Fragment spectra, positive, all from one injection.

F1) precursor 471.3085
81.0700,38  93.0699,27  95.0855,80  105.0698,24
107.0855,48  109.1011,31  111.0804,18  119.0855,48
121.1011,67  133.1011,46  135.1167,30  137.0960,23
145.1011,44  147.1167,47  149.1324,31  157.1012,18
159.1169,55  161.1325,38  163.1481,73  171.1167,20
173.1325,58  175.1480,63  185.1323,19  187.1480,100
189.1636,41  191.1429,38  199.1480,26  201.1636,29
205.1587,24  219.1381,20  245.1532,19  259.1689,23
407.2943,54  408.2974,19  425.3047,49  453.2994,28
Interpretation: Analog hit: Arjungenin | CC1(C)CCC2(C(=O)O)CCC3(C)C(=CCC4C5(C)CC(O)C(O)C(C)(CO)C5CCC43C)C2C1O | [M+H-H2O]+ | delta -16.0313 | -CH4. That gives C29H43O5+. Treat the relationship as a lead only. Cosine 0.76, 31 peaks. It comes off at 239 s.
Peak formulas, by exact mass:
- 93.0699: C7H9+
- 95.0855: C7H11+
- 105.0698: C8H9+
- 107.0855: C8H11+
- 109.1011: C8H13+
- 119.0855: C9H11+
- 135.1167: C10H15+
- 145.1011: C11H13+
- 147.1167: C11H15+
- 157.1012: C12H13+
- 159.1169: C12H15+
- 161.1325: C12H17+
- 163.1481: C12H19+
- 171.1167: C13H15+
- 173.1325: C13H17+
- 175.1480: C13H19+
- 185.1323: C14H17+
- 187.1480: C14H19+
- 189.1636: C14H21+
- 191.1429: C13H19O+
- 199.1480: C15H19+
- 201.1636: C15H21+
- 205.1587: C14H21O+
- 219.1381: C14H19O2+
- 425.3047: C28H41O3+ loss of CH2O2

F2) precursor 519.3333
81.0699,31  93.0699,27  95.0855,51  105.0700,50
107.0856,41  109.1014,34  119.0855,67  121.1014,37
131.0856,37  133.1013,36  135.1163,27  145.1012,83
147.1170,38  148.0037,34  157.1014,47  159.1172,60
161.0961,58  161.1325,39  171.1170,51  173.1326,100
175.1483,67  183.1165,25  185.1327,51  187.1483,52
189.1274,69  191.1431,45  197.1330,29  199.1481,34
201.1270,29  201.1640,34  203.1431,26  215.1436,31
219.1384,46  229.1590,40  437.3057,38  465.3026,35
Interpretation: C30H47O7+; most likely C30H46O7 as [M+H]+. No structure assigned. It comes off at 208 s.
Peak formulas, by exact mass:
- 81.0699: C6H9+
- 93.0699: C7H9+
- 95.0855: C7H11+
- 105.0700: C8H9+
- 107.0856: C8H11+
- 109.1014: C8H13+
- 119.0855: C9H11+
- 131.0856: C10H11+
- 135.1163: C10H15+
- 145.1012: C11H13+
- 147.1170: C11H15+
- 157.1014: C12H13+
- 159.1172: C12H15+
- 161.0961: C11H13O+
- 161.1325: C12H17+
- 171.1170: C13H15+
- 173.1326: C13H17+
- 175.1483: C13H19+
- 183.1165: C14H15+
- 185.1327: C14H17+
- 187.1483: C14H19+
- 189.1274: C13H17O+
- 191.1431: C13H19O+
- 197.1330: C15H17+
- 199.1481: C15H19+
- 201.1270: C14H17O+
- 201.1640: C15H21+
- 203.1431: C14H19O+
- 215.1436: C15H19O+
- 219.1384: C14H19O2+
- 229.1590: C16H21O+
- 437.3057: C29H41O3+ loss of CH6O4
- 465.3026: C30H41O4+ loss of 3 H2O

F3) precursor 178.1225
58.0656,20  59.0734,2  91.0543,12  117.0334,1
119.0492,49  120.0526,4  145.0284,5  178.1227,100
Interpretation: Composition C11H16NO+; not identified further. Likely class: Benzene and substituted derivatives. It comes off at 207 s.
Peak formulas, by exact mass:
- 58.0656: C3H8N+ loss of C8H8O
- 91.0543: C7H7+ loss of C4H9NO
- 119.0492: C8H7O+ loss of C3H9N
- 178.1227: C11H16NO+ (precursor)
Chance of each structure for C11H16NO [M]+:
- (3-formylphenyl)methyl-trimethylazanium, C[N+](C)(C)Cc1cccc(C=O)c1 34%
- (2-formylphenyl)methyl-trimethylazanium, C[N+](C)(C)Cc1ccccc1C=O 27%
- trimethyl(phenacyl)azanium, C[N+](C)(C)CC(=O)c1ccccc1 16%
- (4-formylphenyl)methyl-trimethylazanium, C[N+](C)(C)Cc1ccc(C=O)cc1 4%
- other 19%

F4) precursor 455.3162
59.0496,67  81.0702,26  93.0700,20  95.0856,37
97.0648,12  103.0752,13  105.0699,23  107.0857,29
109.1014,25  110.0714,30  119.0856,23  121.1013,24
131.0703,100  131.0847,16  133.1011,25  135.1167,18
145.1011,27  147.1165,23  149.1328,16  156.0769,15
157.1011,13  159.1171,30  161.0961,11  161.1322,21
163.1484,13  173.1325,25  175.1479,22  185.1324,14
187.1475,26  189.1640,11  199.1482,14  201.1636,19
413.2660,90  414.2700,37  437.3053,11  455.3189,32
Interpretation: Formula only (level 4): ion C29H43O4+; adduct uncertain. It comes off at 220 s.
Peak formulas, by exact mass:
- 59.0496: C3H7O+
- 81.0702: C6H9+
- 93.0700: C7H9+
- 95.0856: C7H11+
- 97.0648: C6H9O+
- 103.0752: C5H11O2+
- 105.0699: C8H9+
- 107.0857: C8H11+
- 109.1014: C8H13+
- 119.0856: C9H11+
- 131.0703: C6H11O3+
- 131.0847: C10H11+
- 135.1167: C10H15+
- 145.1011: C11H13+
- 147.1165: C11H15+
- 149.1328: C11H17+
- 157.1011: C12H13+
- 159.1171: C12H15+
- 161.0961: C11H13O+
- 161.1322: C12H17+
- 163.1484: C12H19+
- 173.1325: C13H17+
- 175.1479: C13H19+
- 185.1324: C14H17+
- 187.1475: C14H19+
- 189.1640: C14H21+
- 199.1482: C15H19+
- 201.1636: C15H21+
- 413.2660: C26H37O4+ loss of C3H6
- 437.3053: C29H41O3+ loss of H2O
- 455.3189: C29H43O4+ (precursor)

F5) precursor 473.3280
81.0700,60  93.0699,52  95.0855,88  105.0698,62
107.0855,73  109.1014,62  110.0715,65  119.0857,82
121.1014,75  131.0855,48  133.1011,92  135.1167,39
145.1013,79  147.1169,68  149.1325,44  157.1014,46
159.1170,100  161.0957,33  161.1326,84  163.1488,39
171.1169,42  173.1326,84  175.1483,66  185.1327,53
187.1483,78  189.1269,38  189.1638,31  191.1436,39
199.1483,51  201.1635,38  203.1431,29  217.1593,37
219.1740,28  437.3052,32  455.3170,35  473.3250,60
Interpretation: C29H45O5+; most likely C29H44O5 as [M+H]+. No structure assigned. It comes off at 205 s.
Peak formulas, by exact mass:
- 81.0700: C6H9+
- 93.0699: C7H9+
- 95.0855: C7H11+
- 105.0698: C8H9+
- 107.0855: C8H11+
- 109.1014: C8H13+
- 119.0857: C9H11+
- 131.0855: C10H11+
- 135.1167: C10H15+
- 145.1013: C11H13+
- 147.1169: C11H15+
- 149.1325: C11H17+
- 157.1014: C12H13+
- 159.1170: C12H15+
- 161.0957: C11H13O+
- 161.1326: C12H17+
- 163.1488: C12H19+
- 171.1169: C13H15+
- 173.1326: C13H17+
- 175.1483: C13H19+
- 185.1327: C14H17+
- 187.1483: C14H19+
- 189.1269: C13H17O+
- 189.1638: C14H21+
- 191.1436: C13H19O+
- 199.1483: C15H19+
- 201.1635: C15H21+
- 203.1431: C14H19O+
- 217.1593: C15H21O+
- 219.1740: C15H23O+
- 437.3052: C29H41O3+ loss of 2 H2O
- 455.3170: C29H43O4+ loss of H2O
- 473.3250: C29H45O5+ (precursor)

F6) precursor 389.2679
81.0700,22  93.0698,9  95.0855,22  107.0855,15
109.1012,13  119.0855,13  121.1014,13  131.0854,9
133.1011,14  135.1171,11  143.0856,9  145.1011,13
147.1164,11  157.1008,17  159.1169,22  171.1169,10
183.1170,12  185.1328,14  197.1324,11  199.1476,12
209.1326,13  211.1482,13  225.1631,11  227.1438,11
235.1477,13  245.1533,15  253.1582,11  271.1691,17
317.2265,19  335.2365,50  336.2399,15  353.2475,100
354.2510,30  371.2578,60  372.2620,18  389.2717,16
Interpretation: Composition C24H37O4+; not identified further. Likely class: Steroids and steroid derivatives. May be an in-source fragment. It comes off at 239 s.
Peak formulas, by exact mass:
- 81.0700: C6H9+
- 93.0698: C7H9+
- 95.0855: C7H11+
- 107.0855: C8H11+
- 109.1012: C8H13+
- 119.0855: C9H11+
- 131.0854: C10H11+
- 135.1171: C10H15+
- 143.0856: C11H11+
- 145.1011: C11H13+
- 147.1164: C11H15+
- 157.1008: C12H13+
- 159.1169: C12H15+
- 171.1169: C13H15+
- 183.1170: C14H15+
- 185.1328: C14H17+
- 197.1324: C15H17+ loss of C9H20O4
- 199.1476: C15H19+ loss of C9H18O4
- 209.1326: C16H17+ loss of C8H20O4
- 211.1482: C16H19+ loss of C8H18O4
- 225.1631: C17H21+ loss of C7H16O4
- 227.1438: C16H19O+ loss of C8H18O3
- 245.1533: C16H21O2+ loss of C8H16O2
- 271.1691: C18H23O2+ loss of C6H14O2
- 317.2265: C24H29+ loss of H8O4
- 335.2365: C24H31O+ loss of 3 H2O
- 353.2475: C24H33O2+ loss of 2 H2O
- 371.2578: C24H35O3+ loss of H2O
- 389.2717: C24H37O4+ (precursor)

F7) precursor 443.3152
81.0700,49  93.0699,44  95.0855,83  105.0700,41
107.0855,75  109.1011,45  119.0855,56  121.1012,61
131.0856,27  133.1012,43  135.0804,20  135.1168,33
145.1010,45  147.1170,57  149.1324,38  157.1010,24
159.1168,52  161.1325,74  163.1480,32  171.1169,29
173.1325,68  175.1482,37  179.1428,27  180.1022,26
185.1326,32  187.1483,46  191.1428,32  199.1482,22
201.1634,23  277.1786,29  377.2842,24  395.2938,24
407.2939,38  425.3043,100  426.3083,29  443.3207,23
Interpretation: Composition C28H43O4+; not identified further. It comes off at 233 s.
Peak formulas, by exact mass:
- 81.0700: C6H9+
- 93.0699: C7H9+
- 95.0855: C7H11+
- 105.0700: C8H9+
- 107.0855: C8H11+
- 109.1011: C8H13+
- 119.0855: C9H11+
- 131.0856: C10H11+
- 135.0804: C9H11O+
- 135.1168: C10H15+
- 145.1010: C11H13+
- 147.1170: C11H15+
- 149.1324: C11H17+
- 157.1010: C12H13+
- 159.1168: C12H15+
- 161.1325: C12H17+
- 163.1480: C12H19+
- 171.1169: C13H15+
- 173.1325: C13H17+
- 175.1482: C13H19+
- 179.1428: C12H19O+
- 185.1326: C14H17+
- 187.1483: C14H19+
- 191.1428: C13H19O+
- 199.1482: C15H19+
- 201.1634: C15H21+
- 277.1786: C17H25O3+ loss of C11H18O
- 377.2842: C27H37O+ loss of CH6O3
- 395.2938: C27H39O2+ loss of CH4O2
- 407.2939: C28H39O2+ loss of 2 H2O
- 425.3043: C28H41O3+ loss of H2O
- 443.3207: C28H43O4+ (precursor)

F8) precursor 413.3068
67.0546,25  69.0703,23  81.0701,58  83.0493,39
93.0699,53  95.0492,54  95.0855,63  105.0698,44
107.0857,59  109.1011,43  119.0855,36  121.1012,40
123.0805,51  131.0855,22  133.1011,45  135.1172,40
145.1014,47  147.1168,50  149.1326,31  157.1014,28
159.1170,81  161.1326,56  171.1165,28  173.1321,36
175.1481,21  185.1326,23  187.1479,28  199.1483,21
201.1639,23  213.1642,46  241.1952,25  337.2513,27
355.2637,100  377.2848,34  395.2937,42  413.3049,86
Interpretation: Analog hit: 9-acetyl-17-hydroxy-10,14-dimethyl-20-oxahexacyclo[11.9.0.0<2,10>.0<4,9>.0<14, 19>.0<19,21>]docosane | CC(=O)C12CCCCC1CC1C3CC4OC45CC(O)CCC5(C)C3CCC12C | [M+H-H2O]+ | delta +44.0262 | +C2H4O. Ion formula C27H41O3+. The scaffold is a hypothesis. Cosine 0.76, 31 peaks. It comes off at 231 s.
Peak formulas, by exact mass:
- 67.0546: C5H7+
- 81.0701: C6H9+
- 93.0699: C7H9+
- 95.0855: C7H11+
- 105.0698: C8H9+
- 107.0857: C8H11+
- 109.1011: C8H13+
- 119.0855: C9H11+
- 123.0805: C8H11O+
- 131.0855: C10H11+
- 135.1172: C10H15+
- 145.1014: C11H13+
- 147.1168: C11H15+
- 149.1326: C11H17+
- 157.1014: C12H13+
- 159.1170: C12H15+
- 161.1326: C12H17+
- 171.1165: C13H15+
- 173.1321: C13H17+
- 175.1481: C13H19+
- 185.1326: C14H17+
- 187.1479: C14H19+
- 199.1483: C15H19+
- 201.1639: C15H21+
- 213.1642: C16H21+
- 377.2848: C27H37O+ loss of 2 H2O
- 395.2937: C27H39O2+ loss of H2O
- 413.3049: C27H41O3+ (precursor)

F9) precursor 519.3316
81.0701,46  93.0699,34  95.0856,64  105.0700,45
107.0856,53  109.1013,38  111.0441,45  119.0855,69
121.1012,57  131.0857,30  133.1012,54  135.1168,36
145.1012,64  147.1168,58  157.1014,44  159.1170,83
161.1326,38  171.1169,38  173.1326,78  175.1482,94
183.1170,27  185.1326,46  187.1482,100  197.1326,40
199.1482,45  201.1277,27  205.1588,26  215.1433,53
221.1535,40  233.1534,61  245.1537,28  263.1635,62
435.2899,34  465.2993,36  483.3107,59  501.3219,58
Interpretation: Ion formula probably C30H47O7+. It comes off at 226 s.
Peak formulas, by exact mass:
- 81.0701: C6H9+
- 93.0699: C7H9+
- 95.0856: C7H11+
- 105.0700: C8H9+
- 107.0856: C8H11+
- 109.1013: C8H13+
- 111.0441: C6H7O2+
- 119.0855: C9H11+
- 131.0857: C10H11+
- 135.1168: C10H15+
- 145.1012: C11H13+
- 147.1168: C11H15+
- 157.1014: C12H13+
- 159.1170: C12H15+
- 161.1326: C12H17+
- 171.1169: C13H15+
- 173.1326: C13H17+
- 175.1482: C13H19+
- 183.1170: C14H15+
- 185.1326: C14H17+
- 187.1482: C14H19+
- 197.1326: C15H17+
- 199.1482: C15H19+
- 201.1277: C14H17O+
- 205.1588: C14H21O+
- 215.1433: C15H19O+
- 221.1535: C14H21O2+
- 233.1534: C15H21O2+
- 245.1537: C16H21O2+
- 263.1635: C16H23O3+
- 435.2899: C29H39O3+ loss of CH8O4
- 465.2993: C30H41O4+ loss of 3 H2O
- 483.3107: C30H43O5+ loss of 2 H2O
- 501.3219: C30H45O6+ loss of H2O

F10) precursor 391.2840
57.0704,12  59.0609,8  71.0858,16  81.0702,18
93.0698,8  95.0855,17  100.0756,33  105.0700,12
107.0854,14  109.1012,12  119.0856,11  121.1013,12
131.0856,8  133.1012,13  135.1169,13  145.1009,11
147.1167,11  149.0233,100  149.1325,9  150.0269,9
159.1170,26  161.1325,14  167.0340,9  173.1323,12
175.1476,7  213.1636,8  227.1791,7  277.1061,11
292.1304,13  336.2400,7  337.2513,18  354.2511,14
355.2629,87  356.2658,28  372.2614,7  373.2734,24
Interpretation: Composition C24H39O4+; not identified further. It comes off at 238 s.
Peak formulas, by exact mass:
- 57.0704: C4H9+
- 71.0858: C5H11+
- 81.0702: C6H9+
- 93.0698: C7H9+
- 95.0855: C7H11+
- 105.0700: C8H9+
- 107.0854: C8H11+
- 109.1012: C8H13+
- 119.0856: C9H11+
- 131.0856: C10H11+
- 135.1169: C10H15+
- 145.1009: C11H13+
- 147.1167: C11H15+
- 149.0233: C8H5O3+
- 149.1325: C11H17+
- 159.1170: C12H15+
- 161.1325: C12H17+
- 167.0340: C8H7O4+
- 173.1323: C13H17+
- 175.1476: C13H19+
- 213.1636: C16H21+ loss of C8H18O4
- 227.1791: C17H23+ loss of C7H16O4
- 337.2513: C24H33O+ loss of 3 H2O
- 355.2629: C24H35O2+ loss of 2 H2O
- 373.2734: C24H37O3+ loss of H2O
Chance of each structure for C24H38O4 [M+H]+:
- CC(CCC(=O)O)C1CCC2C3CC(=O)C4CC(O)CCC4(C)C3CCC12C 11%
- 3beta-Hydroxy-11-oxo-5beta-cholan-24-oic Acid, CC(CCC(=O)O)C1CCC2C3CCC4CC(O)CCC4(C)C3C(=O)CC12C 6%
- 3beta,7beta-Dihydroxychol-5-en-24-oic Acid, CC(CCC(=O)O)C1CCC2C3C(O)C=C4CC(O)CCC4(C)C3CCC12C 6%
- 3alpha,12beta-Dihydroxy-5beta-chol-9(11)-en-24-oic Acid, CC(CCC(=O)O)C1CCC2C3CCC4CC(O)CCC4(C)C3=CC(O)C12C 5%
- CC(CCC(=O)O)C1CCC2C3C4OC4C4CC(O)CCC4(C)C3CCC12C 3%
- other 69%

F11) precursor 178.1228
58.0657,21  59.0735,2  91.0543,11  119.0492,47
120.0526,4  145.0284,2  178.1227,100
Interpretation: Composition C11H16NO+; not identified further. It comes off at 217 s.
Peak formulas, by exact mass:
- 58.0657: C3H8N+ loss of C8H8O
- 91.0543: C7H7+ loss of C4H9NO
- 119.0492: C8H7O+ loss of C3H9N
- 178.1227: C11H16NO+ (precursor)
Chance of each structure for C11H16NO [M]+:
- (3-formylphenyl)methyl-trimethylazanium, C[N+](C)(C)Cc1cccc(C=O)c1 34%
- (2-formylphenyl)methyl-trimethylazanium, C[N+](C)(C)Cc1ccccc1C=O 27%
- trimethyl(phenacyl)azanium, C[N+](C)(C)CC(=O)c1ccccc1 16%
- (4-formylphenyl)methyl-trimethylazanium, C[N+](C)(C)Cc1ccc(C=O)cc1 4%
- other 19%

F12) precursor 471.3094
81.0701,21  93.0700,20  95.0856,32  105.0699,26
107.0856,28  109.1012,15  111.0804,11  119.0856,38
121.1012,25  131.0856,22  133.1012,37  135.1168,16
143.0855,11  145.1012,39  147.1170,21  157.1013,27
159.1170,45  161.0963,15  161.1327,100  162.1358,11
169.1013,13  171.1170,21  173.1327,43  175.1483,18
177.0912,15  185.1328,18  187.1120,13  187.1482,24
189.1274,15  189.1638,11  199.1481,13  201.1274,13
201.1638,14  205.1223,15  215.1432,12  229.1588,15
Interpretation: Composition C29H43O5+; not identified further. It comes off at 213 s.
Peak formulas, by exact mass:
- 81.0701: C6H9+
- 93.0700: C7H9+
- 95.0856: C7H11+
- 105.0699: C8H9+
- 107.0856: C8H11+
- 109.1012: C8H13+
- 111.0804: C7H11O+
- 119.0856: C9H11+
- 131.0856: C10H11+
- 135.1168: C10H15+
- 143.0855: C11H11+
- 145.1012: C11H13+
- 147.1170: C11H15+
- 157.1013: C12H13+
- 159.1170: C12H15+
- 161.0963: C11H13O+
- 161.1327: C12H17+
- 169.1013: C13H13+
- 171.1170: C13H15+
- 173.1327: C13H17+
- 175.1483: C13H19+
- 177.0912: C11H13O2+
- 185.1328: C14H17+
- 187.1120: C13H15O+
- 187.1482: C14H19+
- 189.1274: C13H17O+
- 189.1638: C14H21+
- 199.1481: C15H19+
- 201.1274: C14H17O+
- 201.1638: C15H21+
- 205.1223: C13H17O2+
- 215.1432: C15H19O+
- 229.1588: C16H21O+

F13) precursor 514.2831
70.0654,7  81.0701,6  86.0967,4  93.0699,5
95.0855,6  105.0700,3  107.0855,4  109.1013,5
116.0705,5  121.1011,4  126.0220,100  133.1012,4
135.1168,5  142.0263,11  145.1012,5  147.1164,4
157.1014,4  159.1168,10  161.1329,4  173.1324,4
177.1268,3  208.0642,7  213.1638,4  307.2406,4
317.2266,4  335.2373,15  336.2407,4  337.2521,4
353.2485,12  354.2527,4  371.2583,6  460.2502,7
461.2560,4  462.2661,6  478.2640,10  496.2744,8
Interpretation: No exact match. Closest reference: taurohyocholic acid, CC(CCC(=O)NCCS(=O)(=O)O)C1CCC2C3C(O)C(O)C4CC(O)CCC4(C)C3CCC12C ([M+H-H2O]+ 498.2884), shifted by +15.9949 (+O). That gives C26H44NO7S+. The link is tentative. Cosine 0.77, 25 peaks. It comes off at 198 s.
Peak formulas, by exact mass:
- 81.0701: C6H9+
- 95.0855: C7H11+
- 105.0700: C8H9+
- 109.1013: C8H13+
- 126.0220: C2H8NO3S+
- 135.1168: C10H15+
- 145.1012: C11H13+
- 147.1164: C11H15+
- 159.1168: C12H15+
- 161.1329: C12H17+
- 173.1324: C13H17+
- 177.1268: C12H17O+
- 208.0642: C7H14NO4S+
- 213.1638: C16H21+
- 335.2373: C24H31O+ loss of C2H13NO6S
- 337.2521: C24H33O+ loss of C2H11NO6S
- 371.2583: C24H35O3+ loss of C2H9NO4S
- 478.2640: C26H40NO5S+ loss of 2 H2O
- 496.2744: C26H42NO6S+ loss of H2O

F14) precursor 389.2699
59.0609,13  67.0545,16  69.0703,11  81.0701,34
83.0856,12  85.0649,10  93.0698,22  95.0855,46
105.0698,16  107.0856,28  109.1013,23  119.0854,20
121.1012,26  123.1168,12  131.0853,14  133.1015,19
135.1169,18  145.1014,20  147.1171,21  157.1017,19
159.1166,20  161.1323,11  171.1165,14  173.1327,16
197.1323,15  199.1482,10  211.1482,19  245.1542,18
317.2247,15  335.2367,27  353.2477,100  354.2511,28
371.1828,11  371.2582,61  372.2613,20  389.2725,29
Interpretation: Composition C24H37O4+; not identified further. Likely class: Steroids and steroid derivatives. It comes off at 228 s.
Peak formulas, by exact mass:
- 67.0545: C5H7+
- 69.0703: C5H9+
- 81.0701: C6H9+
- 83.0856: C6H11+
- 85.0649: C5H9O+
- 93.0698: C7H9+
- 95.0855: C7H11+
- 105.0698: C8H9+
- 107.0856: C8H11+
- 109.1013: C8H13+
- 119.0854: C9H11+
- 123.1168: C9H15+
- 131.0853: C10H11+
- 135.1169: C10H15+
- 145.1014: C11H13+
- 147.1171: C11H15+
- 157.1017: C12H13+
- 159.1166: C12H15+
- 161.1323: C12H17+
- 171.1165: C13H15+
- 173.1327: C13H17+
- 197.1323: C15H17+ loss of C9H20O4
- 199.1482: C15H19+ loss of C9H18O4
- 211.1482: C16H19+ loss of C8H18O4
- 245.1542: C16H21O2+ loss of C8H16O2
- 317.2247: C24H29+ loss of H8O4
- 335.2367: C24H31O+ loss of 3 H2O
- 353.2477: C24H33O2+ loss of 2 H2O
- 371.2582: C24H35O3+ loss of H2O
- 389.2725: C24H37O4+ (precursor)
Chance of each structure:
- CC(CCC(=O)O)C1CCC2C3C(=O)C(O)C4CC(O)CCC4(C)C3CCC12C as [M+H-H2O]+ 30%
- 9(11),(5beta)-Cholenic acid-3alpha-ol-12-one, CC(CCC(=O)O)C1CCC2C3CCC4CC(O)CCC4(C)C3=CC(=O)C12C as [M+H]+ 7%
- 3beta-Hydroxy-11-oxo-5beta-chol-8-en-24-oic Acid, CC(CCC(=O)O)C1CCC2C3=C(C(=O)CC21C)C1(C)CCC(O)CC1CC3 as [M+H]+ 5%
- 3,6-Diketocholanic acid, CC(CCC(=O)O)C1CCC2C3CC(=O)C4CC(=O)CCC4(C)C3CCC12C as [M+H]+ 4%
- other 54%

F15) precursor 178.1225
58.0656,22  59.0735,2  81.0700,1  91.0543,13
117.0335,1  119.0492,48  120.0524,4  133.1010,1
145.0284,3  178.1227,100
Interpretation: Composition C11H16NO+; not identified further. It comes off at 228 s.
Peak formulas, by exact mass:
- 58.0656: C3H8N+ loss of C8H8O
- 91.0543: C7H7+ loss of C4H9NO
- 119.0492: C8H7O+ loss of C3H9N
- 178.1227: C11H16NO+ (precursor)
Chance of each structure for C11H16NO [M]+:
- (3-formylphenyl)methyl-trimethylazanium, C[N+](C)(C)Cc1cccc(C=O)c1 34%
- (2-formylphenyl)methyl-trimethylazanium, C[N+](C)(C)Cc1ccccc1C=O 27%
- trimethyl(phenacyl)azanium, C[N+](C)(C)CC(=O)c1ccccc1 16%
- (4-formylphenyl)methyl-trimethylazanium, C[N+](C)(C)Cc1ccc(C=O)cc1 4%
- other 19%

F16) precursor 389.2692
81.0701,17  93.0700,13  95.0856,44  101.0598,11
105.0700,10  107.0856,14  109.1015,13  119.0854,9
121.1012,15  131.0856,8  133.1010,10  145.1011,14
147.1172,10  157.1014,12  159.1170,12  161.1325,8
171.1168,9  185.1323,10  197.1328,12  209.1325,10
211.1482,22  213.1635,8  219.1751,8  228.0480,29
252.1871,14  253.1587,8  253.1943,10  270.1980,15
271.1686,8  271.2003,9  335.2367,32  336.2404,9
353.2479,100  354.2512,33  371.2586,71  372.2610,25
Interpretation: Composition C24H37O4+; not identified further. Likely class: Steroids and steroid derivatives. It comes off at 211 s.
Peak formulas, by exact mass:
- 81.0701: C6H9+
- 93.0700: C7H9+
- 95.0856: C7H11+
- 101.0598: C5H9O2+
- 105.0700: C8H9+
- 107.0856: C8H11+
- 109.1015: C8H13+
- 119.0854: C9H11+
- 131.0856: C10H11+
- 145.1011: C11H13+
- 147.1172: C11H15+
- 157.1014: C12H13+
- 159.1170: C12H15+
- 161.1325: C12H17+
- 171.1168: C13H15+
- 185.1323: C14H17+
- 197.1328: C15H17+ loss of C9H20O4
- 209.1325: C16H17+ loss of C8H20O4
- 211.1482: C16H19+ loss of C8H18O4
- 213.1635: C16H21+ loss of C8H16O4
- 219.1751: C15H23O+ loss of C9H14O3
- 252.1871: C19H24+•
- 253.1943: C19H25+ loss of C5H12O4
- 270.1980: C19H26O+•
- 271.1686: C18H23O2+ loss of C6H14O2
- 335.2367: C24H31O+ loss of 3 H2O
- 353.2479: C24H33O2+ loss of 2 H2O
- 371.2586: C24H35O3+ loss of H2O

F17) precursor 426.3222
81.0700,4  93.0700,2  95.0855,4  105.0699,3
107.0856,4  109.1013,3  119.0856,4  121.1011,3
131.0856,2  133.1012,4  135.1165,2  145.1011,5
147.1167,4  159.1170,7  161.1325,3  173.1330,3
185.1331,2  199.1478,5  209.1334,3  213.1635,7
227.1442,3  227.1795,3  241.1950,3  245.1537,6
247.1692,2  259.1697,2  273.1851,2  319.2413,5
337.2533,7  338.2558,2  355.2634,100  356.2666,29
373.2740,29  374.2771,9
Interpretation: Putatively cholic acid (C24H40O5, [M+NH4]+): CC(CCC(=O)O)C1CCC2C3C(O)CC4CC(O)CCC4(C)C3CC(O)C12C. It comes off at 223 s.
Peak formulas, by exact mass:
- 81.0700: C6H9+
- 93.0700: C7H9+
- 95.0855: C7H11+
- 105.0699: C8H9+
- 107.0856: C8H11+
- 119.0856: C9H11+
- 131.0856: C10H11+
- 135.1165: C10H15+
- 145.1011: C11H13+
- 147.1167: C11H15+
- 159.1170: C12H15+
- 161.1325: C12H17+
- 173.1330: C13H17+
- 185.1331: C14H17+
- 199.1478: C15H19+
- 209.1334: C16H17+
- 213.1635: C16H21+
- 227.1442: C16H19O+ loss of C8H25NO4
- 227.1795: C17H23+ loss of C7H21NO5
- 337.2533: C24H33O+ loss of H11NO4
- 355.2634: C24H35O2+ loss of H9NO3
- 373.2740: C24H37O3+ loss of 2 H2O + NH3

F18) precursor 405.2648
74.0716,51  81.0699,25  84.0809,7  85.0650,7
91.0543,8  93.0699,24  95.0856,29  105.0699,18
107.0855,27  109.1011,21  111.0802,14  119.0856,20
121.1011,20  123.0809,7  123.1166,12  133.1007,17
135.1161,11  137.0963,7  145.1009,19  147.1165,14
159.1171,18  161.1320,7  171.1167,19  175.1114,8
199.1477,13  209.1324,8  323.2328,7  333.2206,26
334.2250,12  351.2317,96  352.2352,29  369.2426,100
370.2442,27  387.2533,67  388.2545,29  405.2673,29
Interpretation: C24H37O5+; most likely C24H36O5 as [M+H]+. No structure assigned. It comes off at 230 s.
Peak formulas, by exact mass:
- 81.0699: C6H9+
- 85.0650: C5H9O+
- 91.0543: C7H7+
- 93.0699: C7H9+
- 95.0856: C7H11+
- 105.0699: C8H9+
- 107.0855: C8H11+
- 109.1011: C8H13+
- 111.0802: C7H11O+
- 119.0856: C9H11+
- 123.0809: C8H11O+
- 123.1166: C9H15+
- 135.1161: C10H15+
- 137.0963: C9H13O+
- 145.1009: C11H13+
- 147.1165: C11H15+
- 159.1171: C12H15+
- 161.1320: C12H17+
- 171.1167: C13H15+
- 175.1114: C12H15O+
- 199.1477: C15H19+
- 209.1324: C16H17+ loss of C8H20O5
- 333.2206: C24H29O+ loss of H8O4
- 351.2317: C24H31O2+ loss of 3 H2O
- 369.2426: C24H33O3+ loss of 2 H2O
- 387.2533: C24H35O4+ loss of H2O
- 405.2673: C24H37O5+ (precursor)
Chance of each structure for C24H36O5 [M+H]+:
- 12alpha-hydroxy-3,7-diketocholanic acid, CC(CCC(=O)O)C1CCC2C3C(=O)CC4CC(=O)CCC4(C)C3CC(O)C12C 15%
- 3alpha,12alpha-Dihydroxy-6-oxo-5beta-chol-7-en-24-oic Acid, CC(CCC(=O)O)C1CCC2C3=CC(=O)C4CC(O)CCC4(C)C3CC(O)C21C 9%
- 6,7-diketolithocholic acid, CC(CCC(=O)O)C1CCC2C3C(=O)C(=O)C4CC(O)CCC4(C)C3CCC12C 4%
- 3alpha-Hydroxy-1,7-dioxo-5beta-cholan-24-oic Acid, CC(CCC(=O)O)C1CCC2C3C(=O)CC4CC(O)CC(=O)C4(C)C3CCC12C 4%
- 2beta,3beta-Dihydroxy-6-oxo-5alpha-chol-7-en-24-oic acid, CC(CCC(=O)O)C1CCC2C3=CC(=O)C4CC(O)C(O)CC4(C)C3CCC21C 3%
- other 65%

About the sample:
Organism or sample type: Mus musculus
Instrument: Q Exactive
Study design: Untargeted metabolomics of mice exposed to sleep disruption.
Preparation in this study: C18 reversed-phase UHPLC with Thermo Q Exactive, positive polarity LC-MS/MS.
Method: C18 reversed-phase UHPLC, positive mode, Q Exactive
Treatment: sleep disruption (group not specified)
Strain: C57BL/6N
Study: ONR MouseStudy
